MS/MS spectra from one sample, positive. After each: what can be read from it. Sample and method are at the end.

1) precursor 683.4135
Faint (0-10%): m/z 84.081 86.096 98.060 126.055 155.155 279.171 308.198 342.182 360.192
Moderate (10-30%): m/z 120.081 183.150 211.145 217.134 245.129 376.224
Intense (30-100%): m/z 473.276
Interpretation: Likely formula C36H54N6O7 ([M+H]+, ion C36H55N6O7+). Confidence 0.99. tR 6.6 min.
Peak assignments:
84.081 C5H10N+
86.096 C5H12N+
98.060 C5H8NO+
120.081 C8H10N+
155.155 C9H19N2+
183.150 C10H19N2O+
211.145 C11H19N2O2+
217.134 C13H17N2O+
245.129 C14H17N2O2+
279.171 C15H23N2O3+
342.182 C19H24N3O3+
360.192 C19H26N3O4+
376.224 C20H30N3O4+
473.276 C25H37N4O5+

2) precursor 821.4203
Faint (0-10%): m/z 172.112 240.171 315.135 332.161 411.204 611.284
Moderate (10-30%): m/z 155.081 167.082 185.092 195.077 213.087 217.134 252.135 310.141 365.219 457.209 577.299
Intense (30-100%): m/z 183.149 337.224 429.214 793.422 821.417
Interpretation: Likely formula C41H56N8O10 ([M+H]+, ion C41H57N8O10+). Confidence 0.97. tR 6.6 min.
Peak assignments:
155.081 C7H11N2O2+
167.082 C8H11N2O2+
172.112 C12H14N+
183.149 C10H19N2O+
185.092 C8H13N2O3+
195.077 C9H11N2O3+
213.087 C9H13N2O4+
217.134 C13H17N2O+
240.171 C12H22N3O2+
252.135 C12H18N3O3+
793.422 C40H57N8O9+ (loss of CO)
821.417 precursor

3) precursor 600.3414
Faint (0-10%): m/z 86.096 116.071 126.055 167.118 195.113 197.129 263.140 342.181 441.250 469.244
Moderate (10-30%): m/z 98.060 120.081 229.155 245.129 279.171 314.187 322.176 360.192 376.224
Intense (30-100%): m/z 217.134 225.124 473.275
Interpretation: Likely formula C31H45N5O7 ([M+H]+, ion C31H46N5O7+). Likely class: Polypeptides. Confidence 0.99. tR 6.7 min.
Peak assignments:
86.096 C5H12N+
98.060 C5H8NO+
120.081 C8H10N+
126.055 C6H8NO2+
167.118 C9H15N2O+
195.113 C10H15N2O2+
197.129 C10H17N2O2+
217.134 C13H17N2O+
225.124 C11H17N2O3+
229.155 C11H21N2O3+
245.129 C14H17N2O2+
263.140 C14H19N2O3+
279.171 C15H23N2O3+
314.187 C18H24N3O2+
322.176 C16H24N3O4+
342.181 C19H24N3O3+
360.192 C19H26N3O4+
376.224 C20H30N3O4+
441.250 C24H33N4O4+ (loss of C7H13NO3)
473.275 C25H37N4O5+ (loss of C6H9NO2)

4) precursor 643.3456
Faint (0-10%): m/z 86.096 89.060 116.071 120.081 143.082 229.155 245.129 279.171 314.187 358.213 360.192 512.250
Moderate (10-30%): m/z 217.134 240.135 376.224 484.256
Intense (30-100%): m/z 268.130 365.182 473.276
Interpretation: Likely formula C32H46N6O8 ([M+H]+, ion C32H47N6O8+). Confidence 0.99. tR 6.8 min.
Peak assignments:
120.081 C8H10N+
143.082 C6H11N2O2+
217.134 C13H17N2O+
229.155 C11H21N2O3+
240.135 C11H18N3O3+
245.129 C14H17N2O2+
268.130 C12H18N3O4+
279.171 C15H23N2O3+
314.187 C18H24N3O2+
365.182 C17H25N4O5+
376.224 C20H30N3O4+
473.276 C25H37N4O5+ (loss of C7H10N2O3)
484.256 C25H34N5O5+ (loss of C7H13NO3)
512.250 C26H34N5O6+ (loss of C6H13NO2)

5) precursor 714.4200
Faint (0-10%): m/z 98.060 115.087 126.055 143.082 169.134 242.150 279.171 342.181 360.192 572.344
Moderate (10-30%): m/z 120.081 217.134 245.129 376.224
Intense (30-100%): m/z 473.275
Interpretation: Likely formula C36H55N7O8 ([M+H]+, ion C36H56N7O8+). Confidence 0.97. tR 6.8 min.
Peak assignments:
98.060 C5H8NO+
115.087 C5H11N2O+
120.081 C8H10N+
126.055 C6H8NO2+
143.082 C6H11N2O2+
217.134 C13H17N2O+
245.129 C14H17N2O2+
279.171 C15H23N2O3+
342.181 C19H24N3O3+
473.275 C25H37N4O5+
572.344 C30H46N5O6+ (loss of C6H10N2O2)

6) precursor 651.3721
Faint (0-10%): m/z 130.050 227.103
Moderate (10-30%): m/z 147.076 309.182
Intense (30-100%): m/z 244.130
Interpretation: Ion formula C31H51N6O9+; adduct and structure open. Confidence 0.95. tR 6.8 min.
Peak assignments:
130.050 C5H8NO3+
147.076 C5H11N2O3+
227.103 C10H15N2O4+
244.130 C10H18N3O4+

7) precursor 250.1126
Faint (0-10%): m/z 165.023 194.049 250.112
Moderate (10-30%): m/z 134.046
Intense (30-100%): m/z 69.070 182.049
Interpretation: Likely formula C11H15N5S ([M+H]+, ion C11H16N5S+). Likely class: Imidazopyrimidines. Confidence 0.95. tR 6.8 min.
Peak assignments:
69.070 C5H9+ (loss of C6H7N5S)
134.046 C5H4N5+ (loss of C6H12S)
165.023 C6H5N4S+ (loss of C5H11N)
182.049 C6H8N5S+ (loss of C5H8)
194.049 C7H8N5S+ (loss of C4H8)
250.112 precursor
Chance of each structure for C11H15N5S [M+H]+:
N-(3-methylbut-2-enyl)-2-methylsulfanyl-7H-purin-6-amine, CSc1nc(NCC=C(C)C)c2[nH]cnc2n1 (34%)
not listed (66%)

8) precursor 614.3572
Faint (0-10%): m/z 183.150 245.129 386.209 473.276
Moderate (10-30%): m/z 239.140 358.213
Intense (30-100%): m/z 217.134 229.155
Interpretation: Likely formula C32H47N5O7 ([M+H]+, ion C32H48N5O7+). Confidence 0.96. tR 7.0 min.
Peak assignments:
183.150 C10H19N2O+
217.134 C13H17N2O+
229.155 C11H21N2O3+
239.140 C12H19N2O3+
358.213 C20H28N3O3+
386.209 C21H28N3O4+

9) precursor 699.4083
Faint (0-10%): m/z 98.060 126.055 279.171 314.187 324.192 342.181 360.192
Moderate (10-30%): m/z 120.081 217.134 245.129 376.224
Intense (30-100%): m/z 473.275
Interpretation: Likely formula C36H54N6O8 ([M+H]+, ion C36H55N6O8+). Confidence 0.97. tR 7.1 min.
Peak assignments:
98.060 C5H8NO+
120.081 C8H10N+
126.055 C6H8NO2+
217.134 C13H17N2O+
245.129 C14H17N2O2+
279.171 C15H23N2O3+
314.187 C18H24N3O2+
324.192 C16H26N3O4+
342.181 C19H24N3O3+
360.192 C19H26N3O4+
376.224 C20H30N3O4+
473.275 C25H37N4O5+

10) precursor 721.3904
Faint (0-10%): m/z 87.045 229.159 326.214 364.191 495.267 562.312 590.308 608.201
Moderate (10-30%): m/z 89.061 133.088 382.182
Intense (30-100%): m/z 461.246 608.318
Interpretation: Likely formula C36H54N6O8 ([M+Na]+, ion C36H54N6NaO8+). Another ion of the same compound would help confirm this. Confidence 0.91. tR 7.1 min.
Peak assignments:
229.159 C16H21O+
364.191 C23H26NO3+
382.182 C26H24NO2+
590.308 C33H45NNaO7+ (loss of C3H9N5O)
608.318 C33H47NNaO8+ (loss of C3H7N5)

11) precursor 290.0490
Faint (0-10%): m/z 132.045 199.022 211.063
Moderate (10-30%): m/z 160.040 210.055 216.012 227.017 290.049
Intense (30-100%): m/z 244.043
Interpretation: Likely formula C14H11NO4S ([M+H]+, ion C14H12NO4S+). Confidence 0.86. tR 7.1 min.
Peak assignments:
132.045 C8H6NO+ (loss of C6H6O3S)
160.040 C9H6NO2+ (loss of C5H6O2S)
199.022 C12H7OS+ (loss of C2H5NO3)
210.055 C13H8NO2+ (loss of CH4O2S)
216.012 C11H6NO2S+ (loss of C3H6O2)
227.017 C13H7O2S+ (loss of CH5NO2)
244.043 C13H10NO2S+ (loss of CH2O2)
290.049 precursor

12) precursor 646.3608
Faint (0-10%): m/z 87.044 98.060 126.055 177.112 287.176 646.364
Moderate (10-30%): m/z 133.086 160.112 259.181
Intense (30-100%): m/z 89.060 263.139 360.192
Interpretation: Likely formula C36H47N5O6 ([M+H]+, ion C36H48N5O6+). Confidence 0.92. tR 7.2 min.
Peak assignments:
87.044 C4H7O2+
98.060 C5H8NO+
160.112 C11H14N+
259.181 C16H23N2O+
263.139 C14H19N2O3+
287.176 C17H23N2O2+
360.192 C19H26N3O4+
646.364 precursor

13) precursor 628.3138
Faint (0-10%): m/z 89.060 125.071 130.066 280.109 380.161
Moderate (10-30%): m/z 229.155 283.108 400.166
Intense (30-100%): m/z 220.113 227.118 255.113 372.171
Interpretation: Likely formula C35H41N5O6 ([M+H]+, ion C35H42N5O6+). Confidence 0.96. tR 7.2 min.
Peak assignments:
125.071 C6H9N2O+
130.066 C9H8N+
220.113 C16H14N+
227.118 C14H15N2O+
229.155 C11H21N2O3+
255.113 C15H15N2O2+
283.108 C16H15N2O3+
372.171 C23H22N3O2+
380.161 C21H22N3O4+
400.166 C24H22N3O3+

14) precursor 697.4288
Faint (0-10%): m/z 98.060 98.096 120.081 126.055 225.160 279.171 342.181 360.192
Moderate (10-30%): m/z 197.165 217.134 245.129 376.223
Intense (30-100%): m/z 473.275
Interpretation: Likely formula C37H56N6O7 ([M+H]+, ion C37H57N6O7+). Confidence 0.94. tR 7.3 min.
Peak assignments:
98.060 C5H8NO+
98.096 C6H12N+
120.081 C8H10N+
197.165 C11H21N2O+
217.134 C13H17N2O+
225.160 C12H21N2O2+
245.129 C14H17N2O2+
279.171 C15H23N2O3+
342.181 C19H24N3O3+
360.192 C19H26N3O4+
376.223 C20H30N3O4+
473.275 C25H37N4O5+

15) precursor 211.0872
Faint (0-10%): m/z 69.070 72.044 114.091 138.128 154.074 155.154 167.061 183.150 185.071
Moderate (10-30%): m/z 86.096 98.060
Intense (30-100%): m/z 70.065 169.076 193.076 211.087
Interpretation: Likely formula C13H10N2O ([M+H]+, ion C13H11N2O+). Confidence 0.97. tR 7.7 min.
Peak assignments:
167.061 C11H7N2+ (loss of C2H4O)
169.076 C11H9N2+ (loss of C2H2O)
185.071 C11H9N2O+ (loss of C2H2)
193.076 C13H9N2+ (loss of H2O)
211.087 precursor
Chance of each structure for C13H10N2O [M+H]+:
1-acetyl beta carboline, CC(=O)c1nccc2c1[nH]c1ccccc12 (24%)
not listed (76%)

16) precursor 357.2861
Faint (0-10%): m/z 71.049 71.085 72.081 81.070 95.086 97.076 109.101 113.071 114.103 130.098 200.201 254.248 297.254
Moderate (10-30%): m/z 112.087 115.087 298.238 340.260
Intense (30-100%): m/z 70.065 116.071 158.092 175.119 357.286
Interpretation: C18H36N4O3, seen as [M+H]+. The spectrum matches Arg-C12:0, CCCCCCCCCCCC(=O)NC(CCCN=C(N)N)C(=O)O (MSI level 2). The spectrum does not place double bonds or branches. tR 8.1 min.
Peak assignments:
70.065 C4H8N+
71.049 C4H7O+
71.085 C5H11+
72.081 C4H10N+
81.070 C6H9+
95.086 C7H11+
97.076 C5H9N2+
109.101 C8H13+
112.087 C5H10N3+
113.071 C5H9N2O+
114.103 C5H12N3+
115.087 C5H11N2O+
116.071 C5H10NO2+
130.098 C5H12N3O+
158.092 C6H12N3O2+ (loss of C12H25NO)
175.119 C6H15N4O2+ (loss of C12H22O)
200.201 C12H26NO+ (loss of C6H11N3O2)
254.248 C16H32NO+ (loss of C2H5N3O2)
297.254 C17H33N2O2+ (loss of CH4N2O)
298.238 C17H32NO3+ (loss of CH5N3)
340.260 C18H34N3O3+ (loss of NH3)
357.286 precursor

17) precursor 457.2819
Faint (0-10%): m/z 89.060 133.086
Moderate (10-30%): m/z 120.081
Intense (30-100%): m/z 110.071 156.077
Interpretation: Ion formula C25H37N4O4+; adduct and structure open. Confidence 1.00. tR 8.1 min.
Peak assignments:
110.071 C5H8N3+
120.081 C8H10N+
156.077 C6H10N3O2+

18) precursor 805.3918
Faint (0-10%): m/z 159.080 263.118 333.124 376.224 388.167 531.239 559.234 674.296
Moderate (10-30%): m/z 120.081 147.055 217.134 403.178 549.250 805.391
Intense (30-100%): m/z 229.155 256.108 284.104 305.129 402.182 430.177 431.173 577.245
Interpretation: Likely formula C45H52N6O8 ([M+H]+, ion C45H53N6O8+). Confidence 0.95. tR 8.3 min.
Peak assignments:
120.081 C8H10N+
147.055 C8H7N2O+
159.080 C11H11O+
217.134 C13H17N2O+
229.155 C11H21N2O3+
256.108 C14H14N3O2+
263.118 C17H15N2O+
284.104 C15H14N3O3+
305.129 C19H17N2O2+
333.124 C20H17N2O3+
376.224 C20H30N3O4+
402.182 C24H24N3O3+
403.178 C23H23N4O3+
430.177 C25H24N3O4+
431.173 C24H23N4O4+
577.245 C34H33N4O5+
674.296 C39H40N5O6+ (loss of C6H13NO2)
805.391 precursor

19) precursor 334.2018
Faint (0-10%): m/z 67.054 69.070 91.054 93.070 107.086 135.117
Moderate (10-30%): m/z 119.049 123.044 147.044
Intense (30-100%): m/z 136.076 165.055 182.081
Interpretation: Likely formula C19H27NO4 ([M+H]+, ion C19H28NO4+). Confidence 0.98. tR 8.3 min.
Peak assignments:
67.054 C5H7+
91.054 C7H7+
93.070 C7H9+
119.049 C8H7O+
123.044 C7H7O2+
135.117 C10H15+ (loss of C9H13NO4)
136.076 C8H10NO+ (loss of C11H18O3)
147.044 C9H7O2+ (loss of C10H21NO2)
165.055 C9H9O3+ (loss of C10H19NO)
182.081 C9H12NO3+ (loss of C10H16O)

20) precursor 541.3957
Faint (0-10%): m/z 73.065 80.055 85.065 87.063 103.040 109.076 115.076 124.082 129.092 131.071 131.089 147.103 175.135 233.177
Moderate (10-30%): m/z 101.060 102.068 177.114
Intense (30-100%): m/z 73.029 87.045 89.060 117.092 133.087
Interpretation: Ion formula C27H57O10+; adduct and structure open. Confidence 0.98. tR 8.4 min.
Peak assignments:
73.029 C3H5O2+
73.065 C4H9O+
85.065 C5H9O+
87.045 C4H7O2+
89.060 C4H9O2+
101.060 C5H9O2+
103.040 C4H7O3+
115.076 C6H11O2+
117.092 C6H13O2+
129.092 C7H13O2+
131.071 C6H11O3+
133.087 C6H13O3+

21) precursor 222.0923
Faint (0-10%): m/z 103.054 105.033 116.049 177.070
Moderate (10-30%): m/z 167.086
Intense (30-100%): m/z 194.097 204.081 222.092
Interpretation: Likely formula C15H11NO ([M+H]+, ion C15H12NO+). Confidence 0.98. tR 8.5 min.
Peak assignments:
105.033 C7H5O+ (loss of C8H7N)
116.049 C8H6N+ (loss of C7H6O)
167.086 C13H11+ (loss of C2HNO)
177.070 C14H9+ (loss of CH3NO)
194.097 C14H12N+ (loss of CO)
204.081 C15H10N+ (loss of H2O)
222.092 precursor
Chance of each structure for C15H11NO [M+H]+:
3-benzylidene-1H-indol-2-one, O=C1Nc2ccccc2C1=Cc1ccccc1 (21%)
10H-benzo[d][1]benzazocin-11-one, O=C1C=c2ccccc2=Cc2ccccc2N1 (19%)
not listed (60%)

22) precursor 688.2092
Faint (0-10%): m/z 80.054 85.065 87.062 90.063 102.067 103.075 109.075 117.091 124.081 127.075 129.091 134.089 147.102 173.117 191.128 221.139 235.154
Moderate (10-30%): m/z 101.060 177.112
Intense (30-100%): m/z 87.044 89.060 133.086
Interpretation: Best formula C29H34O18 as [M+NH4]+; not identified further. tR 8.9 min.
Peak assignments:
85.065 C5H9O+
87.044 C4H7O2+
89.060 C4H9O2+
101.060 C5H9O2+
103.075 C5H11O2+
117.091 C6H13O2+
129.091 C7H13O2+
133.086 C6H13O3+
147.102 C7H15O3+
173.117 C9H17O3+
177.112 C8H17O4+
191.128 C9H19O4+

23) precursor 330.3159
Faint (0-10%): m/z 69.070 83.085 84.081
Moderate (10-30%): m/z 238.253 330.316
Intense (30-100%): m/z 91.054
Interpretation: Ion formula C23H40N+; adduct and structure open. Confidence 1.00. tR 9.6 min.
Peak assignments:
84.081 C5H10N+
91.054 C7H7+
238.253 C16H32N+ (loss of C7H8)
330.316 precursor

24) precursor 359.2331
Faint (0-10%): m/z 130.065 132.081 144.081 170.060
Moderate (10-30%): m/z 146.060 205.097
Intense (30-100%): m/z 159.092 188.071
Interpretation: Putatively C10:0 N-Acyl Tryptophan (C21H30N2O3, [M+H]+): CCCCCCCCCC(=O)NC(Cc1c[nH]c2ccccc12)C(=O)O. tR 9.6 min.
Peak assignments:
130.065 C9H8N+ indolylmethyl (quinolinium)
132.081 C9H10N+
144.081 C10H10N+
146.060 C9H8NO+
159.092 C10H11N2+ tryptophan immonium
170.060 C11H8NO+ (loss of C10H23NO2)
188.071 C11H10NO2+ (loss of C10H21NO)
205.097 C11H13N2O2+ (loss of C10H18O)

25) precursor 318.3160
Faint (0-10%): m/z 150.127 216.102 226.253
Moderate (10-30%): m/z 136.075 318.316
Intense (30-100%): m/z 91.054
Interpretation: Ion formula C22H40N+; adduct and structure open. Confidence 1.00. tR 9.7 min.
Peak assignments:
91.054 C7H7+
150.127 C10H16N+ (loss of C12H24)
226.253 C15H32N+ (loss of C7H8)
318.316 precursor
Chance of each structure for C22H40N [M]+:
Benzalkonium, CCCCCCCCCCCCC[N+](C)(C)Cc1ccccc1 (20%)
CCCCCCCCCCC(C)[N+](C)(CC)Cc1ccccc1 (in silico) (6%)
not listed (74%)

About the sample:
Species: Escherichia coli
Mass spectrometer: Orbitrap ID-X
Run details: method: Orbitrap ID-X LC-MS/MS; medium: LB; extract: XAD resin
Title: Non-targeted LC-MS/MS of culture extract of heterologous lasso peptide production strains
